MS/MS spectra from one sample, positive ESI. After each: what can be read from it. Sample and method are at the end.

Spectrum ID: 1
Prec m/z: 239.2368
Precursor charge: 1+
55.055 (0.17) (C4H7+)
57.071 (1.00) (C4H9+)
67.055 (0.30) (C5H7+)
69.071 (0.20) (C5H9+)
71.086 (0.68) (C5H11+)
81.070 (0.35) (C6H9+)
83.086 (0.20) (C6H11+)
85.102 (0.35) (C6H13+)
89.060 (0.09)
95.086 (0.59) (C7H11+)
97.101 (0.08) (C7H13+)
109.102 (0.21) (C8H13+)
123.117 (0.06) (C9H15+)
224.175 (0.06)
-> The ion is C16H31O+. (p = 1.00). Retention time: 6.1 min.

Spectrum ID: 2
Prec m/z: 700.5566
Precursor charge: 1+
55.055 (0.13) (C4H7+)
57.071 (0.56) (C4H9+)
59.050 (0.03)
69.071 (0.04)
71.082 (0.04)
71.086 (0.36) (C5H11+)
73.065 (0.16) (C4H9O+)
74.097 (0.03)
83.086 (0.06) (C6H11+)
85.097 (0.03)
85.102 (0.21) (C6H13+)
87.045 (0.07) (C4H7O2+)
89.060 (1.00) (C4H9O2+)
99.117 (0.05) (C7H15+)
101.096 (0.25) (C6H13O+)
111.118 (0.04) (C8H15+)
117.091 (0.11) (C6H13O2+)
133.086 (0.13) (C6H13O3+)
145.122 (0.12) (C8H17O2+)
177.112 (0.06) (C8H17O4+)
303.322 (0.03)
-> Likely formula C36H74O11 ([M+NH4]+, ion C36H78NO11+). Likely class: Organooxygen compounds. (p = 0.95). Retention time: 6.3 min.
Possible structures for C36H74O11 [M+NH4]+ (probability): CCCCCCCCCCCCCCCCOCCOCCOCCOCCOCCOCCOCCOCCOCCOCCO, p=51%; not listed, p=49%

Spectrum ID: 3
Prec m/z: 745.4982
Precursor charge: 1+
57.068 (0.04)
57.071 (0.22) (C4H9+)
67.055 (0.06) (C5H7+)
67.995 (0.04)
69.071 (0.06) (C5H9+)
71.086 (0.14) (C5H11+)
81.070 (0.08) (C6H9+)
85.075 (0.04)
85.101 (0.07) (C6H13+)
95.086 (0.11) (C7H11+)
97.102 (0.06) (C7H13+)
109.101 (0.05) (C8H13+)
195.003 (1.00) (C3H9NaO6P+)
303.321 (0.07)
341.307 (0.06) (C21H41O3+)
431.240 (0.04)
551.501 (0.12) (C33H68NaO4+)
-> Likely formula C38H75O10P ([M+Na]+, ion C38H75NaO10P+). (p = 0.93). Retention time: 6.3 min.

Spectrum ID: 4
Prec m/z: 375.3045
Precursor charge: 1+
55.055 (0.12) (C4H7+)
57.070 (0.16) (C4H9+)
69.071 (0.89) (C5H9+)
83.086 (0.25) (C6H11+)
95.086 (0.11) (C7H11+)
109.102 (0.15) (C8H13+)
157.101 (0.09) (C12H13+)
195.117 (0.12) (C15H15+)
207.116 (0.06)
209.132 (0.11)
211.149 (0.06) (C16H19+)
217.858 (0.12)
217.883 (0.44)
221.132 (0.07) (C17H17+)
223.148 (0.14)
235.148 (0.19) (C18H19+)
249.164 (0.37) (C19H21+)
250.171 (0.26)
251.178 (0.22)
303.326 (0.10)
305.222 (0.06)
375.305 (1.00) (C28H39+ precursor)
-> The ion is C28H39+. (p = 1.00). Retention time: 6.2 min.

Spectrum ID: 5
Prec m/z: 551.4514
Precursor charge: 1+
55.055 (0.10) (C4H7+)
57.071 (0.80) (C4H9+)
67.055 (0.09) (C5H7+)
69.071 (0.18) (C5H9+)
71.086 (0.49) (C5H11+)
73.065 (0.12) (C4H9O+)
74.097 (0.09)
81.071 (0.14) (C6H9+)
83.086 (0.12) (C6H11+)
85.102 (0.27) (C6H13+)
89.060 (1.00)
95.086 (0.21) (C7H11+)
97.102 (0.08) (C7H13+)
101.096 (0.16) (C6H13O+)
109.102 (0.13) (C8H13+)
111.117 (0.05) (C8H15+)
117.091 (0.06) (C6H13O2+)
133.086 (0.14)
145.122 (0.10) (C8H17O2+)
217.867 (0.14)
217.894 (0.14)
303.330 (0.05)
-> Likely formula C30H62O8 ([M+H]+, ion C30H63O8+). (p = 0.93). Retention time: 6.4 min.
Possible structures for C30H62O8 [M+H]+ (probability): CCCCCCCCCCCCCCCCOCCOCCOCCOCCOCCOCCOCCO, p=30%; not listed, p=70%

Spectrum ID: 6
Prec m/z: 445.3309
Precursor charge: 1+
57.071 (0.17) (C4H9+)
69.071 (1.00) (C5H9+)
81.070 (0.08) (C6H9+)
83.086 (0.22) (C6H11+)
93.070 (0.08) (C7H9+)
95.086 (0.09) (C7H11+)
107.086 (0.07) (C8H11+)
109.101 (0.07) (C8H13+)
121.101 (0.09) (C9H13+)
125.133 (0.13) (C9H17+)
133.101 (0.14) (C10H13+)
135.118 (0.08) (C10H15+)
145.101 (0.09) (C11H13+)
159.117 (0.08) (C12H15+)
169.068 (0.06)
224.177 (0.12)
239.181 (0.07)
350.251 (0.07)
386.341 (0.06)
407.160 (0.06)
409.305 (0.08)
445.327 (0.18) (C28H45O4+ precursor)
-> The ion is C28H45O4+. (p = 0.98). Retention time: 6.1 min.

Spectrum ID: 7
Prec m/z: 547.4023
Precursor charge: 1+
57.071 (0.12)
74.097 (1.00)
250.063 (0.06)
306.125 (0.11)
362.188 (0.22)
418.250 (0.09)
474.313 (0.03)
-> No annotation. Retention time: 6.3 min.

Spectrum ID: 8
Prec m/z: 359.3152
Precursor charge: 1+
55.055 (0.07) (C4H7+)
57.034 (0.07) (C3H5O+)
57.071 (1.00) (C4H9+)
67.055 (0.21) (C5H7+)
69.070 (0.16) (C5H9+)
71.086 (0.82) (C5H11+)
81.070 (0.35) (C6H9+)
83.086 (0.24) (C6H11+)
85.065 (0.04) (C5H9O+)
85.102 (0.45) (C6H13+)
95.086 (0.56) (C7H11+)
97.102 (0.20) (C7H13+)
99.117 (0.06) (C7H15+)
109.101 (0.29) (C8H13+)
111.117 (0.11) (C8H15+)
123.117 (0.11) (C9H15+)
137.132 (0.05) (C10H17+)
224.163 (0.06)
224.184 (0.05)
267.266 (0.04)
285.277 (0.05)
341.304 (0.28)
-> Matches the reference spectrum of MG 18:0: C21H42O4, ion [M+H]+. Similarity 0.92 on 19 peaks. Retention time: 6.3 min.

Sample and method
The study covers: Botrytis cinerea, Bacillus subtilis
Instrument: Q Exactive HF
Method: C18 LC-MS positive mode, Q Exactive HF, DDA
Data set: Botrytis-Bacillus - Interaction
